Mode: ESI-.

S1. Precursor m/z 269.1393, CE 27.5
{59.0138, 100} [C2H3O2-]
{165.1286, 13} [C11H17O-]
{207.1391, 25} [C13H19O2- (loss of CH2O3)]
{209.1184, 22} [C12H17O3- (loss of C2H4O2)]
{225.1497, 13} [C13H21O3- (loss of CO2)]
{251.1291, 9} [C14H19O4- (loss of H2O)]
{269.1393, 90} [C14H21O5- (precursor)]
Which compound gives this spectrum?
Ion formula C14H21O5-; adduct and structure open.

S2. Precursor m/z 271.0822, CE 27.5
{59.0138, 5} [C2H3O2-]
{99.0091, 4} [C4H3O3-]
{112.9884, 5} [C4HO4-]
{142.9986, 3}
{153.0558, 4} [C8H9O3-]
{174.0171, 100} [C6H6O6-•]
{175.0211, 5}
{271.0810, 8} [C12H15O7- (precursor)]
What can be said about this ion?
C12H15O7-; most likely C12H16O7 as [M-H]-. No structure assigned.

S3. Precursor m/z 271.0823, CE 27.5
{71.0139, 8} [C3H3O2-]
{85.0296, 4} [C4H5O2-]
{101.0246, 5} [C4H5O3-]
{108.0219, 100} [C6H4O2-•]
{109.0304, 10} [C6H5O2-]
{113.0246, 4} [C5H5O3-]
{125.0246, 3}
{151.0401, 5} [C8H7O3-]
{161.0459, 6} [C6H9O5-]
{169.0145, 4}
{211.0249, 9}
What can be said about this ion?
[M-H]-, C12H16O7, OCC1OC(Oc2ccc(O)cc2)C(O)C(O)C1O, Arbutin [level 2] Stereochemistry is not determined. Belongs to Organic oxygen compounds > Organooxygen compounds.

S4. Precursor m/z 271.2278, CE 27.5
{59.0136, 1} [C2H3O2-]
{107.0141, 1}
{119.0502, 2}
{151.0037, 1}
{178.9319, 1}
{225.2224, 5} [C15H29O- (loss of CH2O2)]
{226.2241, 1}
{253.2169, 1} [C16H29O2- (loss of H2O)]
{269.2130, 1}
{271.2276, 100} [C16H31O3- (precursor)]
What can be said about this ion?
Ion formula C16H31O3-; adduct and structure open. Likely class: Fatty Acyls.

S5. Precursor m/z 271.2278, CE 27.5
{59.0136, 1} [C2H3O2-]
{119.0505, 1}
{151.0039, 1}
{211.2069, 2} [C14H27O- (loss of C2H4O2)]
{225.2231, 1} [C15H29O- (loss of CH2O2)]
{253.2172, 1} [C16H29O2- (loss of H2O)]
{269.2121, 1}
{271.2276, 100} [C16H31O3- (precursor)]
Best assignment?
Ion formula C16H31O3-; adduct and structure open. Likely class: Fatty Acyls.

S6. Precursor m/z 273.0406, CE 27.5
{83.0139, 9} [C4H3O2-]
{109.0298, 3}
{125.0246, 4} [C6H5O3-]
{151.0039, 12}
{153.0196, 100} [C7H5O4-]
{154.0227, 4}
{173.0246, 6}
{245.0089, 5}
Identity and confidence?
C14H9O6-; most likely C14H10O6 as [M-H]-. No structure assigned. Likely class: Depsides and depsidones.
Ranked candidates for C14H10O6 [M-H]-: 0.11 O=Cc1c(O)cc(O)cc1OC(=O)c1ccc(O)cc1 (in silico); 0.89 something else

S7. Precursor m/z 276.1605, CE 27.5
{134.0977, 39} [C9H12N-]
{190.1238, 100} [C12H16NO- (loss of C4H6O2)]
{191.1273, 8}
{276.1604, 20} [C16H22NO3- (precursor)]
What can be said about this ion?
C16H22NO3-; most likely C16H23NO3 as [M-H]-. No structure assigned.

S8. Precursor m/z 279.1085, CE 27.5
{59.0138, 59} [C2H3O2-]
{71.0139, 36} [C3H3O2-]
{71.0502, 5} [C4H7O-]
{85.0297, 7} [C4H5O2-]
{87.0089, 3} [C3H3O3-]
{89.0246, 39} [C3H5O3-]
{96.9697, 3}
{99.0453, 21} [C5H7O2-]
{101.0246, 21} [C4H5O3-]
{105.0194, 5} [C3H5O4-]
{113.0247, 14} [C5H5O3-]
{117.0560, 40} [C5H9O3-]
{119.0352, 16} [C4H7O4-]
{279.1086, 100} [C11H19O8- (precursor)]
Which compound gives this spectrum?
C11H19O8-; most likely C11H20O8 as [M-H]-. No structure assigned.

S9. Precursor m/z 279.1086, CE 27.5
{58.0059, 4}
{59.0138, 100} [C2H3O2-]
{71.0139, 58} [C3H3O2-]
{85.0296, 10} [C4H5O2-]
{89.0246, 82} [C3H5O3-]
{95.0142, 5} [C5H3O2-]
{99.0453, 49} [C5H7O2-]
{101.0246, 36} [C4H5O3-]
{113.0245, 27} [C5H5O3-]
{119.0352, 37} [C4H7O4-]
{143.0355, 5} [C6H7O4-]
{161.0457, 4} [C6H9O5-]
{179.0564, 10} [C6H11O6-]
{279.1085, 17} [C11H19O8- (precursor)]
Best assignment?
C11H19O8-; most likely C11H20O8 as [M-H]-. No structure assigned.

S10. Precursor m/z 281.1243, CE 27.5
{59.0138, 100} [C2H3O2-]
{71.0138, 91} [C3H3O2-]
{73.0295, 23} [C3H5O2-]
{83.0139, 11} [C4H3O2-]
{85.0296, 36} [C4H5O2-]
{89.0245, 45} [C3H5O3-]
{99.0089, 9} [C4H3O3-]
{101.0245, 77} [C4H5O3-]
{113.0247, 41} [C5H5O3-]
{119.0352, 20} [C4H7O4-]
{119.0714, 15} [C5H11O3-]
{150.0423, 27}
{161.0458, 49} [C6H9O5-]
{281.1241, 68} [C11H21O8- (precursor)]
Best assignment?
C11H21O8-; most likely C11H22O8 as [M-H]-. No structure assigned.
Ranked candidates for C11H22O8 [M-H]-: 0.06 CC(O)C(O)CCOC1OC(CO)C(O)C(O)C1O; 0.05 CC(C)(O)C(O)COC1OC(CO)C(O)C(O)C1O (in silico); 0.89 something else

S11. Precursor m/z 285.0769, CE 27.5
{59.0138, 4}
{65.0033, 12} [C4HO-]
{89.0034, 4}
{93.0347, 20} [C6H5O-]
{97.0296, 11} [C5H5O2-]
{119.0504, 100} [C8H7O-]
{120.0539, 5}
{121.0297, 5} [C7H5O2-]
{149.9960, 4}
{165.0195, 62} [C8H5O4-]
{285.0768, 57} [C16H13O5- (precursor)]
What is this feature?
C16H14O5, seen as [M-H]-. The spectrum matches Sakuranetin, COc1cc(O)c2c(c1)OC(c1ccc(O)cc1)CC2=O (MSI level 2). A positional isomer or stereoisomer could give the same spectrum. (Flavonoids).

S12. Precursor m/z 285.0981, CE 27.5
{58.0059, 3}
{59.0138, 100} [C2H3O2-]
{71.0139, 38} [C3H3O2-]
{85.0295, 5} [C4H5O2-]
{89.0245, 66} [C3H5O3-]
{101.0246, 16} [C4H5O3-]
{113.0247, 17} [C5H5O3-]
{119.0352, 21} [C4H7O4-]
{119.0495, 4} [C8H7O-]
{120.9967, 9}
{143.0351, 4}
{161.0457, 6} [C6H9O5-]
{179.0563, 17} [C6H11O6-]
{225.1611, 4}
Best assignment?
C13H17O7-; most likely C13H18O7 as [M-H]-. No structure assigned. Likely class: Organooxygen compounds.
Ranked candidates for C13H18O7 [M-H]-: 0.19 2-hydroxybenzyl beta-d-glucopyranoside, OCC1OC(OCc2ccccc2O)C(O)C(O)C1O; 0.03 OCC1OC(OCc2ccc(O)cc2)C(O)C(O)C1O; 0.78 something else

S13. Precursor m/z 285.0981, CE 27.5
{58.0058, 4}
{59.0138, 100} [C2H3O2-]
{71.0139, 62} [C3H3O2-]
{72.9931, 4}
{85.0296, 7} [C4H5O2-]
{89.0245, 96} [C3H5O3-]
{101.0245, 25} [C4H5O3-]
{113.0247, 22} [C5H5O3-]
{119.0352, 30} [C4H7O4-]
{131.0352, 5} [C5H7O4-]
{143.0353, 8} [C6H7O4-]
{149.0454, 4}
{161.0459, 7} [C6H9O5-]
{179.0563, 24} [C6H11O6-]
What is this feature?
C13H17O7-; most likely C13H18O7 as [M-H]-. No structure assigned. Likely class: Organooxygen compounds.
Ranked candidates for C13H18O7 [M-H]-: 0.19 2-hydroxybenzyl beta-d-glucopyranoside, OCC1OC(OCc2ccccc2O)C(O)C(O)C1O; 0.03 OCC1OC(OCc2ccc(O)cc2)C(O)C(O)C1O; 0.78 something else

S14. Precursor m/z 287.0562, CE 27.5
{83.0139, 23} [C4H3O2-]
{109.0297, 41} [C6H5O2-]
{121.0298, 33} [C7H5O2-]
{125.0246, 66} [C6H5O3-]
{137.0246, 98} [C7H5O3-]
{149.0246, 39} [C8H5O3-]
{159.0454, 33} [C10H7O2-]
{165.0194, 30} [C8H5O4-]
{173.0607, 27} [C11H9O2-]
{175.0402, 57} [C10H7O3-]
{201.0558, 58} [C12H9O3- (loss of C3H2O3)]
{219.0663, 22}
{259.0609, 62} [C14H11O5- (loss of CO)]
{287.0561, 100} [C15H11O6- (precursor)]
Annotation?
Ion formula C15H11O6-; adduct and structure open.

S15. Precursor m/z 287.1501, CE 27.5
{59.0138, 93} [C2H3O2-]
{207.1393, 3}
{209.1179, 7} [C12H17O3- (loss of C2H6O3)]
{225.1500, 6} [C13H21O3- (loss of CH2O3)]
{227.1289, 45} [C12H19O4- (loss of C2H4O2)]
{228.1320, 4}
{269.1392, 12} [C14H21O5- (loss of H2O)]
{287.1500, 100} [C14H23O6- (precursor)]
What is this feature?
Ion formula C14H23O6-; adduct and structure open.

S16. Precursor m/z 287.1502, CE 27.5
{59.0138, 95} [C2H3O2-]
{209.1183, 7} [C12H17O3- (loss of C2H6O3)]
{225.1497, 6} [C13H21O3- (loss of CH2O3)]
{227.1289, 47} [C12H19O4- (loss of C2H4O2)]
{228.1319, 4}
{269.1394, 13} [C14H21O5- (loss of H2O)]
{287.1499, 100} [C14H23O6- (precursor)]
Identity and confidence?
Ion formula C14H23O6-; adduct and structure open.

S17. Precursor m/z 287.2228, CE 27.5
{59.0136, 1} [C2H3O2-]
{97.0661, 1} [C6H9O-]
{99.0818, 2} [C6H11O-]
{129.0921, 1} [C7H13O2-]
{141.1289, 2} [C9H17O-]
{155.1450, 1} [C10H19O-]
{228.7876, 1}
{241.2166, 1} [C15H29O2- (loss of CH2O2)]
{269.2119, 3} [C16H29O3- (loss of H2O)]
{285.2076, 2}
{287.2227, 100} [C16H31O4- (precursor)]
Annotation?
Ion formula C16H31O4-; adduct and structure open. Likely class: Fatty Acyls.

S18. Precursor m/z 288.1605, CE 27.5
{59.0138, 1}
{93.0348, 1}
{108.0458, 4} [C6H6NO-]
{109.0297, 4} [C6H5O2-]
{134.0250, 34} [C7H4NO2-]
{135.0333, 7} [C7H5NO2-•]
{136.0407, 35} [C7H6NO2-]
{137.0251, 2} [C7H5O3-]
{137.0439, 2}
{149.0484, 1}
{176.0354, 4} [C9H6NO3-]
{288.1605, 100} [C17H22NO3- (precursor)]
Best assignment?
C17H22NO3-; most likely C17H23NO3 as [M-H]-. No structure assigned.

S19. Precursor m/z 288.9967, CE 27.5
{71.0139, 5} [C3H3O2-]
{78.9591, 40} [O3P-]
{96.9602, 77}
{96.9697, 100} [H2O4P-]
{120.9965, 4}
{142.9989, 21} [C5H3O5-]
{173.0094, 22}
Which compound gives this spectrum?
C6H10O11P-; most likely C6H11O11P as [M-H]-. No structure assigned.
Ranked candidates for C6H11O11P [M-H]-: 0.07 2,3,5-trihydroxy-4-phosphonooxyadipic acid, O=C(O)C(O)C(O)C(OP(=O)(O)O)C(O)C(=O)O; 0.06 2,3,4-trihydroxy-5-phosphonooxyhexanedioic acid, O=C(O)C(O)C(O)C(O)C(OP(=O)(O)O)C(=O)O; 0.05 3,4,5,6-tetrahydroxy-2-phosphonooxyoxane-2-carboxylic acid, O=C(O)C1(OP(=O)(O)O)OC(O)C(O)C(O)C1O; 0.82 something else

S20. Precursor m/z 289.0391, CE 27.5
{79.9575, 4}
{96.9603, 100} [HO4S-]
{289.0389, 26} [C11H13O7S- (precursor)]
Identity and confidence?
C11H13O7S-; most likely C11H14O7S as [M-H]-. No structure assigned.

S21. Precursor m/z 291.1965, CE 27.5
{57.0344, 1} [C3H5O-]
{59.0138, 3} [C2H3O2-]
{111.0817, 13} [C7H11O-]
{137.0977, 1} [C9H13O-]
{167.1080, 2} [C10H15O2-]
{177.1286, 2} [C12H17O-]
{179.1082, 2} [C11H15O2-]
{191.0352, 1}
{195.1390, 8} [C12H19O2- (loss of C6H8O)]
{203.0354, 1}
{247.0243, 6}
{247.2063, 2} [C17H27O- (loss of CO2)]
{273.1855, 1} [C18H25O2- (loss of H2O)]
{291.1964, 100} [C18H27O3- (precursor)]
What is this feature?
FA 18:4;O, C18H28O3, [M-H]- (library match). Compound class: fatty acid.

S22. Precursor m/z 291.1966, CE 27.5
{71.0682, 1}
{119.0505, 1}
{148.0898, 1}
{150.1052, 1}
{163.1130, 1} [C11H15O-]
{165.1286, 21} [C11H17O-]
{166.1326, 1}
{175.1127, 1}
{247.0244, 3}
{247.2068, 10} [C17H27O- (loss of CO2)]
{248.2101, 1}
{273.1860, 5} [C18H25O2- (loss of H2O)]
{274.1885, 1}
{291.1965, 100} [C18H27O3- (precursor)]
What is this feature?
C18H27O3-; most likely C18H28O3 as [M-H]-. No structure assigned. Likely class: Fatty Acyls.
Ranked candidates for C18H28O3 [M-H]-: 0.28 8-[3-oxo-2-[(E)-pent-2-enyl]cyclopenten-1-yl]octanoic acid, CCC=CCC1=C(CCCCCCCC(=O)O)CCC1=O; 0.12 10-OPDA, CCC=CCC1C=CC(=O)C1CCCCCCCC(=O)O; 0.04 CCCCC=CC1CCC(=O)C1CC=CCCCC(=O)O; 0.56 something else

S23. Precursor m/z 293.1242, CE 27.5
{59.0138, 35} [C2H3O2-]
{71.0139, 18} [C3H3O2-]
{85.0296, 4} [C4H5O2-]
{85.0660, 14} [C5H9O-]
{89.0245, 18} [C3H5O3-]
{101.0245, 13} [C4H5O3-]
{113.0246, 7} [C5H5O3-]
{113.0611, 3} [C6H9O2-]
{119.0352, 7} [C4H7O4-]
{131.0716, 57} [C6H11O3-]
{293.1241, 100} [C12H21O8- (precursor)]
What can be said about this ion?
C12H21O8-; most likely C12H22O8 as [M-H]-. No structure assigned.

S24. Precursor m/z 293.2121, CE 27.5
{57.0345, 2}
{59.0137, 1}
{61.9882, 1}
{95.0498, 1}
{97.0658, 1}
{123.0819, 1}
{125.0973, 5} [C8H13O-]
{141.1291, 2} [C9H17O-]
{149.0973, 2} [C10H13O-]
{185.1184, 10} [C10H17O3-]
{197.1181, 2} [C11H17O3- (loss of C7H12)]
{249.2215, 1}
{275.2014, 1} [C18H27O2- (loss of H2O)]
{293.2121, 100} [C18H29O3- (precursor)]
Best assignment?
[M-H]- of C18H30O3. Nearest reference: FA 18:3;O; the fit is partial. Only the carbons, unsaturation and extra oxygens of the chain are known. Belongs to fatty acid.

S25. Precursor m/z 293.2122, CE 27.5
{121.1025, 33} [C9H13-]
{171.1030, 63} [C9H15O3-]
{172.1064, 3}
{231.2116, 4} [C17H27- (loss of CH2O3)]
{275.2015, 100} [C18H27O2- (loss of H2O)]
{276.2057, 9}
{293.2122, 57} [C18H29O3- (precursor)]
Annotation?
FA 18:3;O, C18H30O3, [M-H]- (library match). The places of the oxygens and of any double bond are not determined. (fatty acid).

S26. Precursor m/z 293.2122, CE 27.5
{57.0345, 1}
{58.8919, 1}
{59.0138, 1} [C2H3O2-]
{179.1441, 1} [C12H19O-]
{195.1393, 12} [C12H19O2- (loss of C6H10O)]
{196.1447, 2}
{205.1240, 1}
{211.1344, 1}
{223.1339, 11} [C13H19O3- (loss of C5H10)]
{224.1372, 1}
{228.1358, 1}
{256.1317, 5}
{275.2013, 9} [C18H27O2- (loss of H2O)]
{293.2121, 100} [C18H29O3- (precursor)]
Annotation?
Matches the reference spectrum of FA 18:3;O: C18H30O3, ion [M-H]-. (fatty acid).

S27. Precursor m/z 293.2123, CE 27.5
{57.0345, 3} [C3H5O-]
{59.0138, 1} [C2H3O2-]
{113.0974, 9} [C7H13O-]
{125.0974, 3} [C8H13O-]
{139.1131, 1} [C9H15O-]
{149.0974, 1} [C10H13O-]
{171.1029, 2} [C9H15O3-]
{179.1074, 1} [C11H15O2-]
{185.1185, 5} [C10H17O3-]
{195.1390, 1} [C12H19O2- (loss of C6H10O)]
{197.1183, 2} [C11H17O3- (loss of C7H12)]
{249.2229, 2} [C17H29O- (loss of CO2)]
{275.2017, 3} [C18H27O2- (loss of H2O)]
{293.2121, 100} [C18H29O3- (precursor)]
Which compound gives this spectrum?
Ion formula C18H29O3-; adduct and structure open. Likely class: Fatty Acyls.

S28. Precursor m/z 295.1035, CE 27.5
{58.0059, 2}
{59.0138, 49} [C2H3O2-]
{71.0139, 25} [C3H3O2-]
{75.0088, 31}
{85.0296, 8} [C4H5O2-]
{89.0245, 31} [C3H5O3-]
{95.0140, 3} [C5H3O2-]
{101.0246, 18} [C4H5O3-]
{113.0246, 10} [C5H5O3-]
{115.0403, 8} [C5H7O3-]
{119.0352, 12} [C4H7O4-]
{133.0510, 5} [C5H9O4-]
{237.0617, 17}
{295.1035, 100} [C11H19O9- (precursor)]
What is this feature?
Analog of Trehalose (OCC1OC(OC2OC(CO)C(O)C(O)C2O)C(O)C(O)C1O); mass difference -46.0055, -CH2O2. (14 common, 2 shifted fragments) Formula C11H20O9, [M-H]-. The link is tentative.

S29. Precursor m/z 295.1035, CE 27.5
{59.0138, 34} [C2H3O2-]
{71.0138, 22} [C3H3O2-]
{72.9931, 3} [C2HO3-]
{75.0088, 42}
{85.0296, 8} [C4H5O2-]
{89.0246, 22} [C3H5O3-]
{101.0246, 15} [C4H5O3-]
{113.0246, 8} [C5H5O3-]
{115.0039, 9}
{115.0403, 11} [C5H7O3-]
{119.0352, 7} [C4H7O4-]
{133.0508, 8} [C5H9O4-]
{237.0615, 19}
{295.1033, 100} [C11H19O9- (precursor)]
Which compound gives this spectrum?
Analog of Trehalose (OCC1OC(OC2OC(CO)C(O)C(O)C2O)C(O)C(O)C1O); mass difference -46.0055, -CH2O2. (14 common, 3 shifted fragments) Ion C11H19O9-, neutral C11H20O9. The link is tentative.

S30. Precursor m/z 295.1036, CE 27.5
{58.0059, 4}
{59.0138, 84} [C2H3O2-]
{71.0139, 43} [C3H3O2-]
{72.9930, 3}
{85.0296, 9} [C4H5O2-]
{89.0246, 49} [C3H5O3-]
{101.0246, 28} [C4H5O3-]
{113.0247, 19} [C5H5O3-]
{119.0352, 21} [C4H7O4-]
{161.0461, 6} [C6H9O5-]
{179.0565, 3}
{295.1037, 100} [C11H19O9- (precursor)]
Best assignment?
C11H19O9-; most likely C11H20O9 as [M-H]-. No structure assigned.

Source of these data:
Organism listed for the study: Quercus aliena var. acutiserrata
Instrument: Q Exactive
Project: Reference metabolome of Quercus aliena var. acutiserrata, several tissues, redundant spectra removed
